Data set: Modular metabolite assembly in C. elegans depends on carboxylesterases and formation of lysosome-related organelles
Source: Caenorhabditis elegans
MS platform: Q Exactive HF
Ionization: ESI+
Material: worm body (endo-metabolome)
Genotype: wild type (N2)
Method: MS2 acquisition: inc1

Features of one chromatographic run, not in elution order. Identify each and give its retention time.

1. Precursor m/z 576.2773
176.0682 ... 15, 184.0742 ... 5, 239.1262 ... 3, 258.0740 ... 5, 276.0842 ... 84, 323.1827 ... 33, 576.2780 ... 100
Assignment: Ion C28H43NNaO10+, likely [M+Na]+ of C28H43NO10; structure open. Likely class: Fatty Acyls. RT 11.6 min.
Peak assignments: 576.2780 precursor; 276.0842 C11H16O8+•; 258.0740 C12H13NNaO4+; 184.0742 C10H11NNaO+; 176.0682 C8H11NNaO2+

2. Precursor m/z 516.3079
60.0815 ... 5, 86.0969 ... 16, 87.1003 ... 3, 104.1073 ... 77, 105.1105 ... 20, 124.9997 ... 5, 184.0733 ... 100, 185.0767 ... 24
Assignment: Lipid: LPC 18:4 (C26H46NO7P, [M+H]+). RT 14.3 min.
Peak assignments: 184.0733 C5H15NO4P+; 124.9997 C2H6O4P+; 104.1073 C5H14NO+; 86.0969 C5H12N+; 60.0815 C3H10N+

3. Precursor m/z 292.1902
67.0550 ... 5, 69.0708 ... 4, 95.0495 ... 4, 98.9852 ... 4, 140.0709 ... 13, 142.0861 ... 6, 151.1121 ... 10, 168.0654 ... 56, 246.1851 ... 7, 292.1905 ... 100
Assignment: The ion is C17H26NO3+. RT 13.1 min.
Peak assignments: 292.1905 precursor; 168.0654 C8H10NO3+ (C9H16 lost); 151.1121 C10H15O+ (C7H11NO2 lost); 142.0861 C7H12NO2+ (C10H14O lost); 140.0709 C7H10NO2+ (C10H16O lost); 95.0495 C6H7O+ (C11H19NO2 lost); 69.0708 C5H9+; 67.0550 C5H7+
Ranked candidates for C17H25NO3 [M+H]+: CCCCCC=CC=CC(O)=C1C(=O)C(CC)N(C)C1=O (in silico) 0.10; not listed 0.90

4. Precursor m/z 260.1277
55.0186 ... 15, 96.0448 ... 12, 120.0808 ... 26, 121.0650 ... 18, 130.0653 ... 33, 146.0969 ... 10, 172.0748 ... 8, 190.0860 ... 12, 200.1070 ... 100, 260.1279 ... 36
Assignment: The ion is C15H18NO3+. RT 11.4 min.
Peak assignments: 260.1279 precursor; 200.1070 C13H14NO+ (C2H4O2 lost); 190.0860 C11H12NO2+ (C4H6O lost); 146.0969 C10H12N+ (C5H6O3 lost); 130.0653 C9H8N+ (C6H10O3 lost); 121.0650 C8H9O+ (C7H9NO2 lost); 120.0808 C8H10N+ (C7H8O3 lost); 96.0448 C5H6NO+ (C10H12O2 lost); 55.0186 C3H3O+

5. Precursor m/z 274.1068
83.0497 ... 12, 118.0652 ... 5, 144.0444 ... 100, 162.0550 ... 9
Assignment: Best ion formula, uncertain: C15H16NO4+. RT 11.8 min.
Peak assignments: 162.0550 C9H8NO2+ (C6H8O2 lost); 144.0444 C9H6NO+ (C6H10O3 lost); 118.0652 C8H8N+ (C7H8O4 lost); 83.0497 C5H7O+ (C10H9NO3 lost)

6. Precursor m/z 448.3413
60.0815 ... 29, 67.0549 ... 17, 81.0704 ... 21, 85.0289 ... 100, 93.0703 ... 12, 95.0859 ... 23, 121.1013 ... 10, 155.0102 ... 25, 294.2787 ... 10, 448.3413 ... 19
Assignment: The ion is C27H46NO4+. Likely class: Fatty Acyls. RT 16.1 min.
Peak assignments: 448.3413 precursor; 121.1013 C9H13+; 95.0859 C7H11+; 93.0703 C7H9+; 85.0289 C4H5O2+; 81.0704 C6H9+; 67.0549 C5H7+; 60.0815 C3H10N+

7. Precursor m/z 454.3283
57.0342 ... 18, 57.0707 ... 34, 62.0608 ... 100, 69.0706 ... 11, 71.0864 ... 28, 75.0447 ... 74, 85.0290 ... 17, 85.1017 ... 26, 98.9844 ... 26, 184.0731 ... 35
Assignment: The ion is C22H49NO6P+. Likely class: Glycerophospholipids. RT 17.4 min.
Peak assignments: 184.0731 C5H15NO4P+; 98.9844 H4O4P+; 85.1017 C6H13+; 85.0290 C4H5O2+; 75.0447 C3H7O2+; 71.0864 C5H11+; 69.0706 C5H9+; 62.0608 C2H8NO+; 57.0707 C4H9+; 57.0342 C3H5O+

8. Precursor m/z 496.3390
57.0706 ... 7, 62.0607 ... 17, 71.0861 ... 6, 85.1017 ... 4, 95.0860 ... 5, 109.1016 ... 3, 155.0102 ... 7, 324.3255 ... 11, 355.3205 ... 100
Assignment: Fragments are those of a lysophosphatidylethanolamine. Mass fits LPE 19:0, C24H50NO7P, as [M+H]+. RT 18.9 min.
Peak assignments: 155.0102 C3H8O5P+; 95.0860 C7H11+; 71.0861 C5H11+; 62.0607 C2H8NO+; 57.0706 C4H9+

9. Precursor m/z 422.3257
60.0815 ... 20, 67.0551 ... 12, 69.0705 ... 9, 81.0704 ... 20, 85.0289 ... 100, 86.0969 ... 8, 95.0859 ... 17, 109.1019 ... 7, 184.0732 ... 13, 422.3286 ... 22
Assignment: The ion is C25H44NO4+. Likely class: Fatty Acyls. RT 15.5 min.
Peak assignments: 422.3286 precursor; 184.0732 C9H12O4+•; 109.1019 C8H13+; 95.0859 C7H11+; 86.0969 C5H12N+; 85.0289 C4H5O2+; 81.0704 C6H9+; 69.0705 C5H9+; 67.0551 C5H7+; 60.0815 C3H10N+

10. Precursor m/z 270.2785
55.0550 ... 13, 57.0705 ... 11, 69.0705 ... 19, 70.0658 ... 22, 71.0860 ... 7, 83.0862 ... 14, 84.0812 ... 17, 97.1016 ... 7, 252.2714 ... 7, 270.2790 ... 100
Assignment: The ion is C17H36NO+. RT 21.8 min.
Peak assignments: 270.2790 precursor; 97.1016 C7H13+ (C10H23NO lost); 84.0812 C5H10N+ (C12H26O lost); 83.0862 C6H11+ (C11H25NO lost); 71.0860 C5H11+ (C12H25NO lost); 70.0658 C4H8N+; 69.0705 C5H9+; 57.0705 C4H9+; 55.0550 C4H7+

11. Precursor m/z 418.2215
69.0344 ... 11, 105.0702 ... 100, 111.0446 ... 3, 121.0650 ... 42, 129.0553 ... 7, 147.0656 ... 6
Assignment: C22H29N5NaO2+ fits the precursor and fragments; [M+Na]+ of C22H29N5O2. Structure not assigned. RT 12.7 min.
Peak assignments: 121.0650 C8H9O+; 105.0702 C8H9+; 69.0344 C4H5O+

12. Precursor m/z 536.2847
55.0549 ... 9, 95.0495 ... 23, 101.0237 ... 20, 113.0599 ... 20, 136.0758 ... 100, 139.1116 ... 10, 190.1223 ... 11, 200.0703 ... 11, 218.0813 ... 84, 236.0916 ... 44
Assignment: The ion is C28H42NO9+. Likely class: Fatty Acyls. RT 11.6 min.
Peak assignments: 218.0813 C12H12NO3+; 139.1116 C9H15O+; 136.0758 C8H10NO+; 113.0599 C6H9O2+; 101.0237 C4H5O3+; 95.0495 C6H7O+; 55.0549 C4H7+

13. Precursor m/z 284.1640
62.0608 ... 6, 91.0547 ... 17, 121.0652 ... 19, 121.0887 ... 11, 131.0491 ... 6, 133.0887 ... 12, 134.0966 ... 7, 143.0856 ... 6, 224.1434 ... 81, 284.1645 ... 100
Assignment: The ion is C18H22NO2+. Likely class: Carboxylic acids and derivatives. RT 13.8 min.
Peak assignments: 284.1645 precursor; 224.1434 C16H18N+ (C2H4O2 lost); 143.0856 C11H11+ (C7H11NO2 lost); 134.0966 C9H12N+ (C9H10O2 lost); 131.0491 C9H7O+ (C9H15NO lost); 121.0887 C8H11N+•; 121.0652 C8H9O+ (C10H13NO lost); 91.0547 C7H7+ (C11H15NO2 lost); 62.0608 C2H8NO+

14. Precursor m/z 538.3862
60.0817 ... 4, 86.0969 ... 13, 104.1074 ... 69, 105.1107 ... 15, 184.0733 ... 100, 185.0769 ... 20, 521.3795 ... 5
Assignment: [M+H]+ of LPC 19:0, C27H56NO7P (rule-based lipid annotation). Branching and the place of the chain on the backbone are not determined. RT 19.0 min.
Peak assignments: 184.0733 C5H15NO4P+; 104.1074 C5H14NO+; 86.0969 C5H12N+; 60.0817 C3H10N+

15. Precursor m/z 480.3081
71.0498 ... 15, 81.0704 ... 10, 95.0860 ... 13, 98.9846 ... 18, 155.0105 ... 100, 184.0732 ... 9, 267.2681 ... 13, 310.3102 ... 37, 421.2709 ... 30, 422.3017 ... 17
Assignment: The ion is C23H47NO7P+. Likely class: Glycerophospholipids. RT 17.0 min.
Peak assignments: 184.0732 C5H15NO4P+; 155.0105 C3H8O5P+; 98.9846 H4O4P+; 95.0860 C7H11+; 81.0704 C6H9+; 71.0498 C4H7O+

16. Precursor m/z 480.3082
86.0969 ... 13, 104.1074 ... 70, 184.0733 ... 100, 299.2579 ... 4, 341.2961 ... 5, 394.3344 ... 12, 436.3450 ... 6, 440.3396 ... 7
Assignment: LPC 15:1, C23H46NO7P, [M+H]+; lysophosphatidylcholine by its class-specific fragments. RT 15.7 min.
Peak assignments: 184.0733 C5H15NO4P+; 104.1074 C5H14NO+; 86.0969 C5H12N+

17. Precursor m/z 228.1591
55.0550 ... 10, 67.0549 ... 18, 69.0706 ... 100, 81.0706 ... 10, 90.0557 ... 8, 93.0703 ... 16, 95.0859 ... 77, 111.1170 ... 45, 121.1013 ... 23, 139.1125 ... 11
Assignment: The ion is C12H22NO3+. Likely class: Carboxylic acids and derivatives. RT 12.2 min.
Peak assignments: 139.1125 C9H15O+ (C3H7NO2 lost); 121.1013 C9H13+ (C3H9NO3 lost); 111.1170 C8H15+ (C4H7NO3 lost); 95.0859 C7H11+ (C5H11NO3 lost); 93.0703 C7H9+ (C5H13NO3 lost); 90.0557 C3H8NO2+ (C9H14O lost); 81.0706 C6H9+ (C6H13NO3 lost); 69.0706 C5H9+ (C7H13NO3 lost); 67.0549 C5H7+ (C7H15NO3 lost); 55.0550 C4H7+ (C8H15NO3 lost)

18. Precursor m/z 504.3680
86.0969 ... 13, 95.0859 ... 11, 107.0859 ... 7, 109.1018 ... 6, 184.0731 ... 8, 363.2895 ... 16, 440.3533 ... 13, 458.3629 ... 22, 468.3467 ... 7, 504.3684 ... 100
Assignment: Formula only (level 4): ion C30H50NO5+; adduct uncertain. RT 16.7 min.
Peak assignments: 504.3684 precursor; 458.3629 C29H48NO3+ (CH2O2 lost); 440.3533 C29H46NO2+ (CH2O2 + H2O lost); 363.2895 C23H39O3+ (C7H11NO2 lost); 184.0731 C9H12O4+•; 109.1018 C8H13+; 107.0859 C8H11+; 95.0859 C7H11+; 86.0969 C5H12N+

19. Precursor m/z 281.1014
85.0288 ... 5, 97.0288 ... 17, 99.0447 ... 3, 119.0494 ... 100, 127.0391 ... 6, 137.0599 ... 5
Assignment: The ion is C14H17O6+. RT 12.7 min.
Peak assignments: 137.0599 C8H9O2+ (C6H8O4 lost); 127.0391 C6H7O3+ (C8H10O3 lost); 119.0494 C8H7O+ (C6H10O5 lost); 97.0288 C5H5O2+ (C9H12O4 lost); 85.0288 C4H5O2+ (C10H12O4 lost)

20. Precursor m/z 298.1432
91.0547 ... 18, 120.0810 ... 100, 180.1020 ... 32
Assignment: Ion C18H20NO3+, likely [M+H]+ of C18H19NO3; structure open. Likely class: Carboxylic acids and derivatives. RT 12.2 min.
Peak assignments: 180.1020 C10H14NO2+ (C8H6O lost); 120.0810 C8H10N+ (C10H10O3 lost); 91.0547 C7H7+
Ranked candidates for C18H19NO3 [M+H]+: methyl 3-phenyl-2-[(2-phenylacetyl)amino]propanoate, COC(=O)C(Cc1ccccc1)NC(=O)Cc1ccccc1 (in silico) 0.20; not listed 0.80

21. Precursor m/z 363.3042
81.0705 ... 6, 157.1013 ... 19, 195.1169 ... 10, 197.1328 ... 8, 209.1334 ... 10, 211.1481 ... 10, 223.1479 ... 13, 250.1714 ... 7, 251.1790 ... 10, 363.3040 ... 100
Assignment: The ion is C27H39+. RT 17.5 min.
Peak assignments: 363.3040 precursor; 211.1481 C16H19+ (C11H20 lost); 209.1334 C16H17+ (C11H22 lost); 197.1328 C15H17+ (C12H22 lost); 195.1169 C15H15+ (C12H24 lost); 157.1013 C12H13+; 81.0705 C6H9+

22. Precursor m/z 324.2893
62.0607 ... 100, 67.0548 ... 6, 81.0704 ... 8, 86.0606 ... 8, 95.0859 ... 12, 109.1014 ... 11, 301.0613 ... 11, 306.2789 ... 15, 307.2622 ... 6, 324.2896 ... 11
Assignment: Fragments are those of a N-acylethanolamine. Mass fits NAE 18:2, C20H37NO2, as [M+H]+. RT 14.4 min.
Peak assignments: 324.2896 precursor; 109.1014 C8H13+; 95.0859 C7H11+; 86.0606 C4H8NO+; 81.0704 C6H9+; 67.0548 C5H7+; 62.0607 C2H8NO+

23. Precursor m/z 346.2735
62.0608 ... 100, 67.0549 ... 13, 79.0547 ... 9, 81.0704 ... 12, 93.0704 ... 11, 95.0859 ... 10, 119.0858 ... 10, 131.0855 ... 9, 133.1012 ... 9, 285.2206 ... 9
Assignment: [M+H]+ of NAE 20:5, C22H35NO2 (rule-based lipid annotation). RT 13.7 min.
Peak assignments: 133.1012 C10H13+; 131.0855 C10H11+; 119.0858 C9H11+; 95.0859 C7H11+; 93.0704 C7H9+; 81.0704 C6H9+; 79.0547 C6H7+; 67.0549 C5H7+; 62.0608 C2H8NO+

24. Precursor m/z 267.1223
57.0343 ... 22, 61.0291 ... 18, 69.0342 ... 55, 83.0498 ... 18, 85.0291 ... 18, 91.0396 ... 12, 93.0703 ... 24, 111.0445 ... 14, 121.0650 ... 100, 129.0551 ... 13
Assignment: The ion is C14H19O5+. RT 12.7 min.
Peak assignments: 129.0551 C6H9O3+ (C8H10O2 lost); 121.0650 C8H9O+ (C6H10O4 lost); 111.0445 C6H7O2+ (C8H12O3 lost); 93.0703 C7H9+ (C7H10O5 lost); 91.0396 C3H7O3+ (C11H12O2 lost); 85.0291 C4H5O2+ (C10H14O3 lost); 83.0498 C5H7O+ (C9H12O4 lost); 69.0342 C4H5O+ (C10H14O4 lost); 61.0291 C2H5O2+; 57.0343 C3H5O+
Ranked candidates for C14H20O6 [M+H-H2O]+: Cc1ccc(C2OC(CO)C(O)C(C(O)CO)O2)cc1 0.06; Cc1ccc(C2OCC(O)C(C(O)C(O)CO)O2)cc1 0.06; not listed 0.88

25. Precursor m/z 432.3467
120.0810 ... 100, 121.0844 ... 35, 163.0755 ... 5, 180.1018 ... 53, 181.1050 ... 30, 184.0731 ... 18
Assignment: Ion C27H46NO3+, likely [M+H]+ of C27H45NO3; structure open. Likely class: Carboxylic acids and derivatives. RT 21.9 min.
Peak assignments: 180.1018 C10H14NO2+; 163.0755 C10H11O2+; 120.0810 C8H10N+
Ranked candidates for C27H45NO3 [M+H]+: N-Stearoyl phenylalanine, CCCCCCCCCCCCCCCCCC(=O)NC(Cc1ccccc1)C(=O)O 0.10; not listed 0.90

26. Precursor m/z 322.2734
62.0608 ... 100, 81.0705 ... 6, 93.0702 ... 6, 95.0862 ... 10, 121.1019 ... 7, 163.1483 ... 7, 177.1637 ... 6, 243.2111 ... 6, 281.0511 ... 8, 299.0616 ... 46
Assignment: Fragments are those of a N-acylethanolamine. Mass fits NAE 18:3, C20H35NO2, as [M+H]+. Double-bond position and branching are not determined. RT 16.8 min.
Peak assignments: 243.2111 C18H27+ (C2H9NO2 lost); 177.1637 C13H21+ (C7H15NO2 lost); 163.1483 C12H19+ (C8H17NO2 lost); 121.1019 C9H13+; 95.0862 C7H11+; 93.0702 C7H9+; 81.0705 C6H9+; 62.0608 C2H8NO+

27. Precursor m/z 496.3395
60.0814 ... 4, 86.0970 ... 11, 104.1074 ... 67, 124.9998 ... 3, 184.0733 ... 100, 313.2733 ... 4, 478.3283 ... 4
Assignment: Lipid: LPC 16:0 (C24H50NO7P, [M+H]+). RT 16.6 min.
Peak assignments: 184.0733 C5H15NO4P+; 104.1074 C5H14NO+; 86.0970 C5H12N+
